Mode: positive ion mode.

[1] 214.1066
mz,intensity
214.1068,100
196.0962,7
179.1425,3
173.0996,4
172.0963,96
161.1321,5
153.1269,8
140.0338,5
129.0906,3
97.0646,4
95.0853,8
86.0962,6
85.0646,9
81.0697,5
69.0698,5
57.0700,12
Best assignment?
The ion is C10H16NO4+. Estimated probability 1.00. tR 8.4 min.
Peak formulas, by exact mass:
  57.0700 C4H9+ (loss of C6H7NO4)
  69.0698 C5H9+ (loss of C5H7NO4)
  81.0697 C6H9+ (loss of C4H7NO4)
  85.0646 C5H9O+ (loss of C5H7NO3)
  86.0962 C5H12N+ (loss of C5H4O4)
  95.0853 C7H11+ (loss of C3H5NO4)
  97.0646 C6H9O+ (loss of C4H7NO3)
  140.0338 C6H6NO3+ (loss of C4H10O)
  172.0963 C8H14NO3+ (loss of C2H2O)
  196.0962 C10H14NO3+ (loss of H2O)
  214.1068 precursor

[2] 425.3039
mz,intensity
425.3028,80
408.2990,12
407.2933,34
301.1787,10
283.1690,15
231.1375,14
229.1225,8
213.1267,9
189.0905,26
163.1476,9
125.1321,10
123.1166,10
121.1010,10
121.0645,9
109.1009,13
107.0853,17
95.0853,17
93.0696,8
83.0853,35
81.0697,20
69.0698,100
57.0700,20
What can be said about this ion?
The ion is C28H41O3+. Estimated probability 1.00. tR 8.4 min.
Peak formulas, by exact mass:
  57.0700 C4H9+
  69.0698 C5H9+
  81.0697 C6H9+
  83.0853 C6H11+
  93.0696 C7H9+
  95.0853 C7H11+
  107.0853 C8H11+
  109.1009 C8H13+
  121.0645 C8H9O+
  121.1010 C9H13+
  123.1166 C9H15+
  125.1321 C9H17+
  163.1476 C12H19+
  189.0905 C12H13O2+
  213.1267 C15H17O+
  229.1225 C15H17O2+ (loss of C13H24O)
  231.1375 C15H19O2+ (loss of C13H22O)
  283.1690 C19H23O2+ (loss of C9H18O)
  301.1787 C19H25O3+ (loss of C9H16)
  407.2933 C28H39O2+ (loss of H2O)
  425.3028 precursor

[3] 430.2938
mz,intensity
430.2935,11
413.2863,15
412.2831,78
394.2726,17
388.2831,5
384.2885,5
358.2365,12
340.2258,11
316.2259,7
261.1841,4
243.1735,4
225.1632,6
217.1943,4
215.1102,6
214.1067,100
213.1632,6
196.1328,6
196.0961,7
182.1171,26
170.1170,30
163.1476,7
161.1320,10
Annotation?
[M+H]+ of C26H39NO4; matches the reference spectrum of CCC(C)c1c(O)c(C(=O)C2C3C(C)CC(C)CC3C=CC2C2(C)OC2C)c(O)n1C. tR 8.4 min.
Peak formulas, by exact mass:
  161.1320 C12H17+
  163.1476 C12H19+
  170.1170 C9H16NO2+ from *c1c(O)c(C(C)CC)n(C)c1O
  182.1171 C10H16NO2+
  196.0961 C10H14NO3+ from *C(=O)c1c(O)c(C(C)CC)n(C)c1O
  196.1328 C11H18NO2+
  213.1632 C16H21+
  214.1067 C10H16NO4+
  217.1943 C16H25+
  225.1632 C17H21+
  243.1735 C17H23O+ (loss of C9H17NO3)
  261.1841 C17H25O2+ from *C(=O)C1C2C(C)CC(C)CC2C=CC1C1(C)OC1C
  316.2259 C20H30NO2+ (loss of C6H10O2)
  340.2258 C22H30NO2+ (loss of C4H10O2)
  358.2365 C22H32NO3+ from *C1C=CC2CC(C)CC(C)C2C1C(=O)c1c(O)c(C(C)CC)n(C)c1O
  384.2885 C25H38NO2+ (loss of CH2O2)
  388.2831 C24H38NO3+ (loss of C2H2O)
  394.2726 C26H36NO2+ (loss of 2 H2O)
  412.2831 C26H38NO3+ (loss of H2O)
  430.2935 precursor

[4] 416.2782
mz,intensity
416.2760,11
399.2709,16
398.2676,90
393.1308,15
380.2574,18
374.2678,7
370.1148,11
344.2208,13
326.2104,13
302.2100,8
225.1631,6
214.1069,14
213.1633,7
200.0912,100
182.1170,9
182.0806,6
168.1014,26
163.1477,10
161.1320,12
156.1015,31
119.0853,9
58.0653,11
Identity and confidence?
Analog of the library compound (CCC(C)c1c(O)c(C(=O)C2C3C(C)CC(C)CC3C=CC2C2(C)OC2C)c(O)n1C); mass difference -14.0157, -CH2. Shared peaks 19, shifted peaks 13. Formula C25H37NO4, [M+H]+. Suggests one CH2 fewer (demethylated form or lower homolog). The link is tentative. tR 8.4 min.
Peak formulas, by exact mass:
  119.0853 C9H11+
  156.1015 C8H14NO2+
  161.1320 C12H17+
  163.1477 C12H19+
  168.1014 C9H14NO2+
  182.0806 C9H12NO3+
  182.1170 C10H16NO2+
  200.0912 C9H14NO4+
  213.1633 C16H21+
  214.1069 C10H16NO4+
  225.1631 C17H21+ (loss of C8H17NO4)
  302.2100 C19H28NO2+ (loss of C6H10O2)
  326.2104 C21H28NO2+ (loss of C4H10O2)
  344.2208 C21H30NO3+ (loss of C4H8O)
  374.2678 C23H36NO3+ (loss of C2H2O)
  380.2574 C25H34NO2+ (loss of 2 H2O)
  398.2676 C25H36NO3+ (loss of H2O)
  416.2760 precursor

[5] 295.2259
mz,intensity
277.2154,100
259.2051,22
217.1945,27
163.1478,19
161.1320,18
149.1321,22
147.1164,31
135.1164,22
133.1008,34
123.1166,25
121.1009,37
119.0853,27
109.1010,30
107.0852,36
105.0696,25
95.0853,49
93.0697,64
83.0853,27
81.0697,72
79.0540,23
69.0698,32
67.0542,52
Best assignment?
The ion is C18H31O3+. Estimated probability 1.00. tR 8.4 min.
Peak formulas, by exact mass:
  67.0542 C5H7+
  69.0698 C5H9+
  79.0540 C6H7+
  81.0697 C6H9+
  83.0853 C6H11+
  93.0697 C7H9+
  95.0853 C7H11+
  105.0696 C8H9+ (loss of C10H22O3)
  107.0852 C8H11+ (loss of C10H20O3)
  109.1010 C8H13+ (loss of C10H18O3)
  119.0853 C9H11+ (loss of C9H20O3)
  121.1009 C9H13+ (loss of C9H18O3)
  123.1166 C9H15+ (loss of C9H16O3)
  133.1008 C10H13+ (loss of C8H18O3)
  135.1164 C10H15+ (loss of C8H16O3)
  147.1164 C11H15+ (loss of C7H16O3)
  149.1321 C11H17+ (loss of C7H14O3)
  161.1320 C12H17+ (loss of C6H14O3)
  163.1478 C12H19+ (loss of C6H12O3)
  217.1945 C16H25+ (loss of C2H6O3)
  259.2051 C18H27O+ (loss of 2 H2O)
  277.2154 C18H29O2+ (loss of H2O)

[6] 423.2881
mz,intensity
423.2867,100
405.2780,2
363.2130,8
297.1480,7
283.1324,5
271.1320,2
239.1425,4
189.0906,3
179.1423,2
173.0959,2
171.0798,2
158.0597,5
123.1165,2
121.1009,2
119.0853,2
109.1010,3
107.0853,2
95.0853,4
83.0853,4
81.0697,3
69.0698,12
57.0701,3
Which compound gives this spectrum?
The ion is C28H39O3+. Estimated probability 1.00. tR 8.4 min.
Peak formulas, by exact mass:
  57.0701 C4H9+
  69.0698 C5H9+
  81.0697 C6H9+
  83.0853 C6H11+
  95.0853 C7H11+
  107.0853 C8H11+
  109.1010 C8H13+
  119.0853 C9H11+
  121.1009 C9H13+
  123.1165 C9H15+
  171.0798 C12H11O+
  173.0959 C12H13O+
  179.1423 C12H19O+
  189.0906 C12H13O2+
  239.1425 C17H19O+ (loss of C11H20O2)
  271.1320 C17H19O3+ (loss of C11H20)
  283.1324 C18H19O3+ (loss of C10H20)
  297.1480 C19H21O3+ (loss of C9H18)
  405.2780 C28H37O2+ (loss of H2O)
  423.2867 precursor

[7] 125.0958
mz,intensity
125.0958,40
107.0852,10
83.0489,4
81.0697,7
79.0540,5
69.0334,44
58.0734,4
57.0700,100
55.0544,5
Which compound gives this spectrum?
The ion is C8H13O+. Estimated probability 1.00. tR 8.5 min.
Peak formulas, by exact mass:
  55.0544 C4H7+ (loss of C4H6O)
  57.0700 C4H9+ (loss of C4H4O)
  69.0334 C4H5O+ (loss of C4H8)
  79.0540 C6H7+ (loss of C2H6O)
  81.0697 C6H9+ (loss of C2H4O)
  83.0489 C5H7O+ (loss of C3H6)
  107.0852 C8H11+ (loss of H2O)
  125.0958 precursor

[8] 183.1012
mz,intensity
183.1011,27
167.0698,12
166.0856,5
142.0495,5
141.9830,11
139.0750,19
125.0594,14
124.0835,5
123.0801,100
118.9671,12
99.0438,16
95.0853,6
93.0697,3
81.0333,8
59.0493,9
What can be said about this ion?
Ion C10H15O3+, likely [M+H]+ of C10H14O3; structure open. Estimated probability 0.91. tR 8.5 min.
Candidates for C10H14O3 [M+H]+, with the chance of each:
  3-(5-propylfuran-2-yl)propanoic acid, CCCc1ccc(CCC(=O)O)o1, p=0.08
  1-(furan-3-yl)butyl acetate, CCCC(OC(C)=O)c1ccoc1, p=0.04
  not listed, p=0.88
Peak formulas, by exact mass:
  59.0493 C3H7O+ (loss of C7H8O2)
  81.0333 C5H5O+ (loss of C5H10O2)
  95.0853 C7H11+ (loss of C3H4O3)
  99.0438 C5H7O2+ (loss of C5H8O)
  123.0801 C8H11O+ (loss of C2H4O2)
  125.0594 C7H9O2+ (loss of C3H6O)
  139.0750 C8H11O2+ (loss of C2H4O)
  167.0698 C9H11O3+ (loss of CH4)
  183.1011 precursor

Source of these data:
Sample origin: Alternaria
Mass spectrometer: Q Exactive
Material: fungal culture extract
Method: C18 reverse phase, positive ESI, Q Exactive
Time: 3 weeks
Extract: ethyl acetate
Title: Chemical and Genetic Fungal Diversity
Accession: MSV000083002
